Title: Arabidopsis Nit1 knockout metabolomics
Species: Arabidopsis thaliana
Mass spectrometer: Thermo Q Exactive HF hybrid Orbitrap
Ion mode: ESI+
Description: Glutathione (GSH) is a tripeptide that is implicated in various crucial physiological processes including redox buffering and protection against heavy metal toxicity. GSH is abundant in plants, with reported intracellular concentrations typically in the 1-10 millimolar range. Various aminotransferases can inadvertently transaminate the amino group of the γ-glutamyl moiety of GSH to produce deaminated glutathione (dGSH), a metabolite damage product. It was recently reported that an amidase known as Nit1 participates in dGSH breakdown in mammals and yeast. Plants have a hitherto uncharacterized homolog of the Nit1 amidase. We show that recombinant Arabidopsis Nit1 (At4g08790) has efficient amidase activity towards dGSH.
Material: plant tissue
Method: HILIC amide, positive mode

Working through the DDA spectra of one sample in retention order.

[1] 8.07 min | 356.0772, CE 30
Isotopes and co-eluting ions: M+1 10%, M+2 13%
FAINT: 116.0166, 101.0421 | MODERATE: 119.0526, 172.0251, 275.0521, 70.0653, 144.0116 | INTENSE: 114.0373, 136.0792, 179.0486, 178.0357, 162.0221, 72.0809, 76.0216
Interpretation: Likely formula C11H21N3O4S3 ([M+H]+, ion C11H22N3O4S3+).
Annotated peaks: m/z 275.0521 C10H15N2O3S2+ (CH7NOS lost); m/z 179.0486 C5H11N2O3S+; m/z 178.0357 C6H12NOS2+; m/z 172.0251 C7H10NS2+; m/z 162.0221 C5H8NO3S+; m/z 144.0116 C5H6NO2S+; m/z 136.0792 C5H14NOS+; m/z 119.0526 C5H11OS+; m/z 116.0166 C4H6NOS+; m/z 114.0373 C5H8NS+; m/z 101.0421 C5H9S+; m/z 76.0216 C2H6NS+; m/z 72.0809 C4H10N+; m/z 70.0653 C4H8N+
Ranked candidates for C11H21N3O4S3 [M+H]+: Sulforaphane-cysteine-glycine, C[S+]([O-])CCCCN=C(S)SCC(N)C(=O)NCC(=O)O, p=0.44; other, p=0.56

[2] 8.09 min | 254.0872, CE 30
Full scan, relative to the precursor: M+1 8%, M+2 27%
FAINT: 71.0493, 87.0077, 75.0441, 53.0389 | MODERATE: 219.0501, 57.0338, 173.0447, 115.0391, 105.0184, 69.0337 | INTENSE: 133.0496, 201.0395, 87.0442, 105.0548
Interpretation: Likely formula C8H12O8 ([M+NH4]+, ion C8H16NO8+).
Annotated peaks: m/z 219.0501 C8H11O7+ (H2O + NH3 lost); m/z 201.0395 C8H9O6+ (2 H2O + NH3 lost); m/z 173.0447 C7H9O5+ (CH7NO3 lost); m/z 133.0496 C5H9O4+; m/z 115.0391 C5H7O3+; m/z 105.0548 C4H9O3+; m/z 105.0184 C3H5O4+; m/z 87.0442 C4H7O2+; m/z 87.0077 C3H3O3+; m/z 71.0493 C4H7O+; m/z 69.0337 C4H5O+; m/z 57.0338 C3H5O+

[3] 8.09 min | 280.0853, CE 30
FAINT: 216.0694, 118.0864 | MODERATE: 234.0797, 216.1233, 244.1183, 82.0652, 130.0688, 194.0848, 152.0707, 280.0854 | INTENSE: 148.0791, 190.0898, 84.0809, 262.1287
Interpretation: Likely formula C10H17NO6S ([M+H]+, ion C10H18NO6S+).
Annotated peaks: m/z 280.0854 C10H18NO6S+ (precursor); m/z 234.0797 C9H16NO4S+ (CH2O2 lost); m/z 216.1233 C10H18NO4+ (O2S lost); m/z 216.0694 C9H14NO3S+ (CH2O2 + H2O lost); m/z 194.0848 C7H16NO3S+ (C3H2O3 lost); m/z 190.0898 C8H16NO2S+ (C2H2O4 lost); m/z 152.0707 C8H10NO2+; m/z 148.0791 C6H14NOS+; m/z 130.0688 C6H12NS+; m/z 118.0864 C5H12NO2+; m/z 84.0809 C5H10N+; m/z 82.0652 C5H8N+

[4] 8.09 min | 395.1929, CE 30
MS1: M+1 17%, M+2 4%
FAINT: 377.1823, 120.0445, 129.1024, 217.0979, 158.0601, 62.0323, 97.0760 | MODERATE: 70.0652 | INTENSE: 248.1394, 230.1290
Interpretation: Likely formula C18H26N4O6 ([M+H]+, ion C18H27N4O6+).
Annotated peaks: m/z 377.1823 C18H25N4O5+ (H2O lost); m/z 248.1394 C13H18N3O2+; m/z 230.1290 C13H16N3O+; m/z 129.1024 C6H13N2O+; m/z 120.0445 C7H6NO+; m/z 70.0652 C4H8N+

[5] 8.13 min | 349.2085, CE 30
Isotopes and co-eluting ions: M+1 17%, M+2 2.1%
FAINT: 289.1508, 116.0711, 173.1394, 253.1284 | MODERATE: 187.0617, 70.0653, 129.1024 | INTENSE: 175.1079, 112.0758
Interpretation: The ion is C14H29N4O6+.
Annotated peaks: m/z 289.1508 C11H21N4O5+ (C3H8O lost); m/z 187.0617 C9H7N4O+; m/z 175.1079 C7H15N2O3+; m/z 129.1024 C6H13N2O+; m/z 112.0758 C6H10NO+; m/z 70.0653 C4H8N+

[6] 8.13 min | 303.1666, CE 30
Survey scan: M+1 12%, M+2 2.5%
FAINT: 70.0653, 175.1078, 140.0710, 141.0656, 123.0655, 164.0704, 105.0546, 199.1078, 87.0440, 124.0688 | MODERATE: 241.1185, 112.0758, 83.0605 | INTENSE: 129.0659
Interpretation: The ion is C12H23N4O5+. Class: Carboxylic acids and derivatives.
Annotated peaks: m/z 241.1185 C11H17N2O4+ (CH6N2O lost); m/z 175.1078 C7H15N2O3+; m/z 140.0710 C7H10NO2+; m/z 129.0659 C5H9N2O2+; m/z 112.0758 C6H10NO+; m/z 83.0605 C4H7N2+; m/z 70.0653 C4H8N+

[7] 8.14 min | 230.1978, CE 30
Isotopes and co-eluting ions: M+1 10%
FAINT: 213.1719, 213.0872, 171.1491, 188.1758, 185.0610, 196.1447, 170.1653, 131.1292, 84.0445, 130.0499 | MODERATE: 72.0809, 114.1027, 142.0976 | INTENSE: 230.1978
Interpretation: Likely formula C10H23N5O ([M+H]+, ion C10H24N5O+).
Annotated peaks: m/z 230.1978 C10H24N5O+ (precursor); m/z 213.1719 C10H21N4O+ (NH3 lost); m/z 188.1758 C9H22N3O+ (CH2N2 lost); m/z 171.1491 C9H19N2O+ (CH5N3 lost); m/z 170.1653 C9H20N3+ (CH4N2O lost); m/z 142.0976 C6H12N3O+ (C4H12N2 lost); m/z 131.1292 C5H15N4+ (C5H9NO lost); m/z 114.1027 C5H12N3+; m/z 84.0445 C4H6NO+; m/z 72.0809 C4H10N+
Ranked candidates for C10H23N5O [M+H]+: CC(C)C(N)C(=O)NCCCCNC(=N)N (in silico), p=0.15; CC(C)C(NC(=O)C(N)CCCN)C(=N)N, p=0.04; N=C(NCCCCN)NCCCCNC=O (in silico), p=0.03; other, p=0.78

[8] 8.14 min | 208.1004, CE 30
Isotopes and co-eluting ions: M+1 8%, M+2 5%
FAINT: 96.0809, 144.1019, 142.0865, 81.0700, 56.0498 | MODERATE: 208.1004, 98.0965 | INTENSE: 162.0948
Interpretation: Likely formula C8H17NO3S ([M+H]+, ion C8H18NO3S+). Class: Carboxylic acids and derivatives.
Annotated peaks: m/z 208.1004 C8H18NO3S+ (precursor); m/z 162.0948 C7H16NOS+ (CH2O2 lost); m/z 144.1019 C7H14NO2+ (CH4OS lost); m/z 98.0965 C6H12N+; m/z 96.0809 C6H10N+
Ranked candidates for C8H17NO3S [M+H]+: CS(=O)CCCCCC(N)C(=O)O (in silico), p=0.09; N-hydroxytrihomomethionine, CSCCCCCC(NO)C(=O)O, p=0.04; other, p=0.87

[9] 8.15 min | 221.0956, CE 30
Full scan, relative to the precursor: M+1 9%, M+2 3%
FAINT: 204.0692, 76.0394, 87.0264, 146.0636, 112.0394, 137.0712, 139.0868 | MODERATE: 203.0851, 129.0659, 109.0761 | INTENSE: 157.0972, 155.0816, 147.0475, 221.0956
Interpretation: Likely formula C8H16N2O3S ([M+H]+, ion C8H17N2O3S+).
Annotated peaks: m/z 221.0956 C8H17N2O3S+ (precursor); m/z 204.0692 C8H14NO3S+ (NH3 lost); m/z 203.0851 C8H15N2O2S+ (H2O lost); m/z 157.0972 C7H13N2O2+ (CH4OS lost); m/z 155.0816 C7H11N2O2+ (CH6OS lost); m/z 147.0475 C6H11O2S+ (C2H6N2O lost); m/z 146.0636 C6H12NOS+ (C2H5NO2 lost); m/z 137.0712 C7H9N2O+ (CH8O2S lost); m/z 129.0659 C5H9N2O2+ (C3H8OS lost); m/z 112.0394 C5H6NO2+; m/z 109.0761 C6H9N2+; m/z 87.0264 C4H7S+; m/z 76.0394 C2H6NO2+

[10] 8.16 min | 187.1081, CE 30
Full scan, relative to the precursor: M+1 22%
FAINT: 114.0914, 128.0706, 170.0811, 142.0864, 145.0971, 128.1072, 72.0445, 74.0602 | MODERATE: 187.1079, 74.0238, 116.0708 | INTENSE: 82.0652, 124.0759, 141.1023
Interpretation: The ion is C8H15N2O3+.
Annotated peaks: m/z 187.1079 C8H15N2O3+ (precursor); m/z 141.1023 C7H13N2O+ (CH2O2 lost); m/z 128.0706 C6H10NO2+ (C2H5NO lost); m/z 124.0759 C7H10NO+ (CH5NO2 lost); m/z 116.0708 C5H10NO2+ (C3H5NO lost); m/z 114.0914 C6H12NO+ (C2H3NO2 lost); m/z 82.0652 C5H8N+; m/z 74.0238 C2H4NO2+

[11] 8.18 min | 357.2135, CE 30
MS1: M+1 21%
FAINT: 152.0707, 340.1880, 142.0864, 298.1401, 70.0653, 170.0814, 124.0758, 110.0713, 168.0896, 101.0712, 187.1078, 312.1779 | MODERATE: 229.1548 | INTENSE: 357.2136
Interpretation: Ion formula probably C16H29N4O5+.
Annotated peaks: m/z 357.2136 C16H29N4O5+ (precursor); m/z 340.1880 C16H26N3O5+ (NH3 lost); m/z 298.1401 C13H20N3O5+ (C3H9N lost); m/z 229.1548 C11H21N2O3+; m/z 187.1078 C8H15N2O3+; m/z 170.0814 C8H12NO3+; m/z 168.0896 C8H12N2O2+•; m/z 152.0707 C8H10NO2+; m/z 142.0864 C7H12NO2+; m/z 124.0758 C7H10NO+; m/z 110.0713 C5H8N3+; m/z 101.0712 C4H9N2O+; m/z 70.0653 C4H8N+

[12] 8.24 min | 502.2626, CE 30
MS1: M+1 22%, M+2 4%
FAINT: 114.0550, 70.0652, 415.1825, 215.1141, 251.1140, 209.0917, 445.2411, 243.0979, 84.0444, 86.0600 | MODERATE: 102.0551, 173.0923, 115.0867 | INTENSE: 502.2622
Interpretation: Likely formula C20H35N7O8 ([M+H]+, ion C20H36N7O8+).
Annotated peaks: m/z 502.2622 C20H36N7O8+ (precursor); m/z 445.2411 C18H33N6O7+ (C2H3NO lost); m/z 415.1825 C17H27N4O8+ (C3H9N3 lost); m/z 251.1140 C11H15N4O3+; m/z 243.0979 C10H15N2O5+; m/z 215.1141 C8H15N4O3+; m/z 209.0917 C10H13N2O3+; m/z 173.0923 C7H13N2O3+; m/z 115.0867 C5H11N2O+; m/z 114.0550 C5H8NO2+; m/z 102.0551 C4H8NO2+; m/z 86.0600 C4H8NO+; m/z 84.0444 C4H6NO+; m/z 70.0652 C4H8N+

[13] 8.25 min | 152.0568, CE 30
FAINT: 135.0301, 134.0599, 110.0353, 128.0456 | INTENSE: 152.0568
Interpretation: The ion is C5H6N5O+.
Annotated peaks: m/z 152.0568 C5H6N5O+ (precursor); m/z 135.0301 C5H3N4O+ (NH3 lost); m/z 110.0353 C4H4N3O+ (CH2N2 lost)

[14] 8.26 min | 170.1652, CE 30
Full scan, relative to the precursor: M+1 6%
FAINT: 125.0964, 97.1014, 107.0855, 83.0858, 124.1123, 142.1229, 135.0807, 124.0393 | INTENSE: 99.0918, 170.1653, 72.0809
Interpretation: Likely formula C9H19N3 ([M+H]+, ion C9H20N3+).
Annotated peaks: m/z 170.1653 C9H20N3+ (precursor); m/z 99.0918 C5H11N2+ (C4H9N lost); m/z 72.0809 C4H10N+ (C5H10N2 lost)

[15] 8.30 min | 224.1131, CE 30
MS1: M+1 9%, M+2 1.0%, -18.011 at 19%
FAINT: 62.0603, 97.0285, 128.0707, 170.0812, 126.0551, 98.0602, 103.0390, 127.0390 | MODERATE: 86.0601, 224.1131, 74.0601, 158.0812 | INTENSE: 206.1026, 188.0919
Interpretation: Likely formula C8H17NO6 ([M+H]+, ion C8H18NO6+).
Annotated peaks: m/z 224.1131 C8H18NO6+ (precursor); m/z 206.1026 C8H16NO5+ (H2O lost); m/z 188.0919 C8H14NO4+ (2 H2O lost); m/z 170.0812 C8H12NO3+ (3 H2O lost); m/z 158.0812 C7H12NO3+ (CH6O3 lost); m/z 128.0707 C6H10NO2+ (C2H8O4 lost); m/z 97.0285 C5H5O2+; m/z 86.0601 C4H8NO+; m/z 74.0601 C3H8NO+; m/z 62.0603 C2H8NO+
Ranked candidates for C8H17NO6 [M+H]+: O=CC(NCCO)C(O)C(O)C(O)CO (in silico), p=0.12; 3-(2-hydroxyethylamino)-6-(hydroxymethyl)oxane-2,4,5-triol, OCCNC1C(O)OC(CO)C(O)C1O, p=0.07; OCCNCC1OC(O)(CO)C(O)C1O, p=0.04; other, p=0.77

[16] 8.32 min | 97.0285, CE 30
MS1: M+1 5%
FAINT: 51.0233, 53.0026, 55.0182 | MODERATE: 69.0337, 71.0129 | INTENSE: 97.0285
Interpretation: The ion is C5H5O2+.
Annotated peaks: m/z 97.0285 C5H5O2+ (precursor); m/z 71.0129 C3H3O2+ (C2H2 lost); m/z 69.0337 C4H5O+ (CO lost); m/z 53.0026 C3HO+ (C2H4O lost); m/z 51.0233 C4H3+ (CH2O2 lost)

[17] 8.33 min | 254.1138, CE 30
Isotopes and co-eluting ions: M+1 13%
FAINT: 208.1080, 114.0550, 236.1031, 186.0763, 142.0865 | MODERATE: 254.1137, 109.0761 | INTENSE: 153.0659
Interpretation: Likely formula C11H15N3O4 ([M+H]+, ion C11H16N3O4+).
Annotated peaks: m/z 254.1137 C11H16N3O4+ (precursor); m/z 153.0659 C7H9N2O2+; m/z 109.0761 C6H9N2+

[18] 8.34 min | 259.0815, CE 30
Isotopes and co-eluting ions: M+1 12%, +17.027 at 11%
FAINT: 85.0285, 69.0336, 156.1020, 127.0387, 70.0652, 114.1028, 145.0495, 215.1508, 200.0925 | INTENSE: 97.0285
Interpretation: The ion is C11H15O7+.
Annotated peaks: m/z 97.0285 C5H5O2+; m/z 85.0285 C4H5O2+; m/z 69.0336 C4H5O+

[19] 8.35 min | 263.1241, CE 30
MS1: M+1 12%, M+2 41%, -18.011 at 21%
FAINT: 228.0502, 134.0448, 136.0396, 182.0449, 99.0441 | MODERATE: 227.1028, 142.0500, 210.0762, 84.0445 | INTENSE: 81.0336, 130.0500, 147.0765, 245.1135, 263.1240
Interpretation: Likely formula C10H18N2O6 ([M+H]+, ion C10H19N2O6+).
Annotated peaks: m/z 263.1240 C10H19N2O6+ (precursor); m/z 245.1135 C10H17N2O5+ (H2O lost); m/z 227.1028 C10H15N2O4+ (2 H2O lost); m/z 210.0762 C10H12NO4+ (2 H2O + NH3 lost); m/z 182.0449 C8H8NO4+ (C2H11NO2 lost); m/z 147.0765 C5H11N2O3+; m/z 142.0500 C6H8NO3+; m/z 136.0396 C7H6NO2+; m/z 134.0448 C4H8NO4+; m/z 130.0500 C5H8NO3+; m/z 99.0441 C5H7O2+; m/z 84.0445 C4H6NO+; m/z 81.0336 C5H5O+

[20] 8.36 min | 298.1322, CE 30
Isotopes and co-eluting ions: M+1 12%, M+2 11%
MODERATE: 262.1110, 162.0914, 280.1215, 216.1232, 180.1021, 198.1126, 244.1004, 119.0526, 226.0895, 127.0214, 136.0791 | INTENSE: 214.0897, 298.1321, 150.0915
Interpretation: Likely formula C11H23NO6S ([M+H]+, ion C11H24NO6S+).
Annotated peaks: m/z 298.1321 C11H24NO6S+ (precursor); m/z 280.1215 C11H22NO5S+ (H2O lost); m/z 262.1110 C11H20NO4S+ (2 H2O lost); m/z 244.1004 C11H18NO3S+ (3 H2O lost); m/z 226.0895 C11H16NO2S+ (H8O4 lost); m/z 216.1232 C10H18NO4+ (CH6O2S lost); m/z 214.0897 C10H16NO2S+ (CH8O4 lost); m/z 198.1126 C10H16NO3+; m/z 180.1021 C10H14NO2+; m/z 162.0914 C10H12NO+; m/z 150.0915 C9H12NO+; m/z 136.0791 C5H14NOS+; m/z 127.0214 C6H7OS+; m/z 119.0526 C5H11OS+

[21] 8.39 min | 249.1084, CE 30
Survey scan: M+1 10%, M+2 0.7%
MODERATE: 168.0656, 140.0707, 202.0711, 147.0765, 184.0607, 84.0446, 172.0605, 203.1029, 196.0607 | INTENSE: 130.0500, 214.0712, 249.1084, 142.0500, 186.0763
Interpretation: Likely formula C9H16N2O6 ([M+H]+, ion C9H17N2O6+). Class: Carboxylic acids and derivatives.
Annotated peaks: m/z 249.1084 C9H17N2O6+ (precursor); m/z 214.0712 C9H12NO5+ (H2O + NH3 lost); m/z 203.1029 C8H15N2O4+ (CH2O2 lost); m/z 202.0711 C8H12NO5+ (CH5NO lost); m/z 196.0607 C9H10NO4+ (2 H2O + NH3 lost); m/z 186.0763 C8H12NO4+ (CH5NO2 lost); m/z 184.0607 C8H10NO4+ (CH7NO2 lost); m/z 172.0605 C7H10NO4+ (C2H7NO2 lost); m/z 168.0656 C8H10NO3+ (CH7NO3 lost); m/z 147.0765 C5H11N2O3+; m/z 142.0500 C6H8NO3+; m/z 140.0707 C7H10NO2+; m/z 130.0500 C5H8NO3+; m/z 84.0446 C4H6NO+

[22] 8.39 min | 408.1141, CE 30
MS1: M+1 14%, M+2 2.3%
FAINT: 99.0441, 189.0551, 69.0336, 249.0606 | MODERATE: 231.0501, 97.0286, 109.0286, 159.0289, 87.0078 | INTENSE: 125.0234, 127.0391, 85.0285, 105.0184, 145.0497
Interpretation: The ion is C15H22NO12+.
Annotated peaks: m/z 249.0606 C9H13O8+; m/z 231.0501 C9H11O7+; m/z 189.0551 C11H9O3+; m/z 159.0289 C6H7O5+; m/z 145.0497 C6H9O4+; m/z 127.0391 C6H7O3+; m/z 125.0234 C6H5O3+; m/z 109.0286 C6H5O2+; m/z 105.0184 C3H5O4+; m/z 99.0441 C5H7O2+; m/z 97.0286 C5H5O2+; m/z 87.0078 C3H3O3+; m/z 85.0285 C4H5O2+; m/z 69.0336 C4H5O+

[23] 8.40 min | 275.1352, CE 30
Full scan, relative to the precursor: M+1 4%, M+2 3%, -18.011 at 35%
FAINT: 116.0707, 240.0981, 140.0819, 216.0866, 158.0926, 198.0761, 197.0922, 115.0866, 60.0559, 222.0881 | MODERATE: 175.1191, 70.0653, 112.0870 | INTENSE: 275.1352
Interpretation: [M+H]+ of C10H18N4O5. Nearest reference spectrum 5-carbamimidamido-2-(3-carboxypropanoylamino)pentanoic acid, N=C(N)NCCCC(NC(=O)CCC(=O)O)C(=O)O; the fit is partial, so an isomer is as likely.
Annotated peaks: m/z 275.1352 C10H19N4O5+ (precursor); m/z 240.0981 C10H14N3O4+ (H2O + NH3 lost); m/z 222.0881 C10H12N3O3+ (2 H2O + NH3 lost); m/z 216.0866 C9H14NO5+ (CH5N3 lost); m/z 198.0761 C9H12NO4+ (CH7N3O lost); m/z 197.0922 C9H13N2O3+ (CH6N2O2 lost); m/z 175.1191 C6H15N4O2+; m/z 158.0926 C6H12N3O2+; m/z 140.0819 C6H10N3O+; m/z 116.0707 C5H10NO2+; m/z 112.0870 C5H10N3+; m/z 70.0653 C4H8N+

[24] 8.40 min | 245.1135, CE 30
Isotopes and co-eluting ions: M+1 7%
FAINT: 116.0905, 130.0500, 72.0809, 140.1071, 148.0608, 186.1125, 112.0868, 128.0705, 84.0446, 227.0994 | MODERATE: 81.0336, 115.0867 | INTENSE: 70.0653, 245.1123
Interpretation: The ion is C10H17N2O5+.
Annotated peaks: m/z 245.1123 C10H17N2O5+ (precursor); m/z 115.0867 C5H11N2O+; m/z 81.0336 C5H5O+; m/z 70.0653 C4H8N+

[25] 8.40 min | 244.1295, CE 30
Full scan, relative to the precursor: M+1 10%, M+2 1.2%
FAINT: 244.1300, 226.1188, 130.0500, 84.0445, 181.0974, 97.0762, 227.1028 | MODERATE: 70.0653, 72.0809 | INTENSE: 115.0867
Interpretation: Likely formula C10H17N3O4 ([M+H]+, ion C10H18N3O4+).
Annotated peaks: m/z 244.1300 C10H18N3O4+ (precursor); m/z 226.1188 C10H16N3O3+ (H2O lost); m/z 130.0500 C5H8NO3+; m/z 115.0867 C5H11N2O+; m/z 84.0445 C4H6NO+; m/z 72.0809 C4H10N+; m/z 70.0653 C4H8N+
Ranked candidates: NC(CCC(=O)NC1CCCNC1=O)C(=O)O as [M+H]+ (in silico), p=0.14; Prolyl-Gamma-glutamate, NC(CCC(=O)NC(=O)C1CCCN1)C(=O)O as [M+H]+, p=0.08; N5-((S)-4-Amino-1-carboxybutyl)-glutamine, NCCCC(NC(=O)CCC(N)C(=O)O)C(=O)O as [M+H-H2O]+, p=0.03; other, p=0.75

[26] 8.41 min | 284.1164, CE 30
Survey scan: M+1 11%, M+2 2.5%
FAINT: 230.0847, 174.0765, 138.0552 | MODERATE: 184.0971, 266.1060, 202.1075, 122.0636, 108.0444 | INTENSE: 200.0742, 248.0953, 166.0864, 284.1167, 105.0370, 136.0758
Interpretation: Likely formula C10H21NO6S ([M+H]+, ion C10H22NO6S+).
Annotated peaks: m/z 284.1167 C10H22NO6S+ (precursor); m/z 266.1060 C10H20NO5S+ (H2O lost); m/z 248.0953 C10H18NO4S+ (2 H2O lost); m/z 230.0847 C10H16NO3S+ (3 H2O lost); m/z 202.1075 C9H16NO4+ (CH6O2S lost); m/z 200.0742 C9H14NO2S+ (CH8O4 lost); m/z 184.0971 C9H14NO3+; m/z 174.0765 C7H12NO4+; m/z 166.0864 C9H12NO2+; m/z 138.0552 C7H8NO2+; m/z 136.0758 C8H10NO+; m/z 122.0636 C4H12NOS+; m/z 108.0444 C6H6NO+; m/z 105.0370 C4H9OS+

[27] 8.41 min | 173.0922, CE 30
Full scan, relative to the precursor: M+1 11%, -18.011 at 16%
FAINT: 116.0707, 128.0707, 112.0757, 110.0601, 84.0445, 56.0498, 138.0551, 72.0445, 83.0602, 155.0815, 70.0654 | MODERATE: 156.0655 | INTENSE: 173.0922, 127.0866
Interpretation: The ion is C7H13N2O3+. Class: Carboxylic acids and derivatives.
Annotated peaks: m/z 173.0922 C7H13N2O3+ (precursor); m/z 156.0655 C7H10NO3+ (NH3 lost); m/z 128.0707 C6H10NO2+ (CH3NO lost); m/z 127.0866 C6H11N2O+ (CH2O2 lost); m/z 116.0707 C5H10NO2+ (C2H3NO lost); m/z 112.0757 C6H10NO+ (CH3NO2 lost); m/z 110.0601 C6H8NO+ (CH5NO2 lost); m/z 84.0445 C4H6NO+ (C3H7NO2 lost)
Ranked candidates for C7H12N2O3 [M+H]+: NC(CCC1=NCCO1)C(=O)O (in silico), p=0.09; 1-(2-aminoethyl)-5-oxopyrrolidine-2-carboxylic acid, NCCN1C(=O)CCC1C(=O)O, p=0.06; other, p=0.85

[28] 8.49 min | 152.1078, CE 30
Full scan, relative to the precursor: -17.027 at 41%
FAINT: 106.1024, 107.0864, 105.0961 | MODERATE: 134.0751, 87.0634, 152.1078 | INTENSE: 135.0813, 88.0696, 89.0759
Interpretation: Not annotated.

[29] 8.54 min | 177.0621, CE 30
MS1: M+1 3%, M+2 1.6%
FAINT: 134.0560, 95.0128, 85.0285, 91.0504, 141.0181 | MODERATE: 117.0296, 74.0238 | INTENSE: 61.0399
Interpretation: The ion is C4H9N4O4+.
Annotated peaks: m/z 134.0560 C3H8N3O3+ (HNCO lost); m/z 117.0296 C3H5N2O3+ (CH4N2O lost); m/z 74.0238 C2H4NO2+

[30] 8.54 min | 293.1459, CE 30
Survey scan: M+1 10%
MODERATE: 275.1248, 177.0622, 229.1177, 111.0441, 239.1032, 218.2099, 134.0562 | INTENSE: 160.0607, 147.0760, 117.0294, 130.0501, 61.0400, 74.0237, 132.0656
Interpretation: The ion is C10H21N4O6+.
Annotated peaks: m/z 177.0622 C4H9N4O4+; m/z 160.0607 C6H10NO4+; m/z 147.0760 C5H11N2O3+; m/z 134.0562 C3H8N3O3+; m/z 132.0656 C5H10NO3+; m/z 130.0501 C5H8NO3+; m/z 117.0294 C3H5N2O3+; m/z 111.0441 C6H7O2+; m/z 74.0237 C2H4NO2+

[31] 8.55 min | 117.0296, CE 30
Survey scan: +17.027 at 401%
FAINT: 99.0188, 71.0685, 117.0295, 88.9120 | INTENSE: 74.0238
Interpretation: The ion is C3H5N2O3+. May be an in-source fragment.
Annotated peaks: m/z 117.0295 C3H5N2O3+ (precursor); m/z 99.0188 C3H3N2O2+ (H2O lost); m/z 74.0238 C2H4NO2+ (HNCO lost)

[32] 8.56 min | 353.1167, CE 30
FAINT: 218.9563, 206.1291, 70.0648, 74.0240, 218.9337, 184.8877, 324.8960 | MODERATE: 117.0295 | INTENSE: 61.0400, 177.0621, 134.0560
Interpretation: The ion is C8H17N8O8+.
Annotated peaks: m/z 177.0621 C4H9N4O4+; m/z 134.0560 C3H8N3O3+; m/z 117.0295 C3H5N2O3+
Ranked candidates for C4H8N4O4 [2M+H]+: Allantoic acid, NC(=O)NC(NC(N)=O)C(=O)O, p=0.30; other, p=0.70

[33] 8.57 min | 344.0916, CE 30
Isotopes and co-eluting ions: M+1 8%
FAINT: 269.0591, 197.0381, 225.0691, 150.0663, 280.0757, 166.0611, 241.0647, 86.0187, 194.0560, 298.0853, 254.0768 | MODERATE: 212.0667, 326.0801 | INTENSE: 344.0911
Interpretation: Ion formula probably C13H18N3O6S+.
Annotated peaks: m/z 344.0911 C13H18N3O6S+ (precursor); m/z 326.0801 C13H16N3O5S+ (H2O lost); m/z 298.0853 C12H16N3O4S+ (CH2O2 lost); m/z 280.0757 C12H14N3O3S+ (CH2O2 + H2O lost); m/z 269.0591 C11H13N2O4S+ (C2H5NO2 lost); m/z 254.0768 C10H12N3O5+ (C3H6OS lost); m/z 241.0647 C10H13N2O3S+; m/z 225.0691 C10H13N2O2S+; m/z 212.0667 C8H10N3O4+; m/z 197.0381 C8H9N2O2S+; m/z 194.0560 C8H8N3O3+; m/z 166.0611 C7H8N3O2+; m/z 150.0663 C7H8N3O+
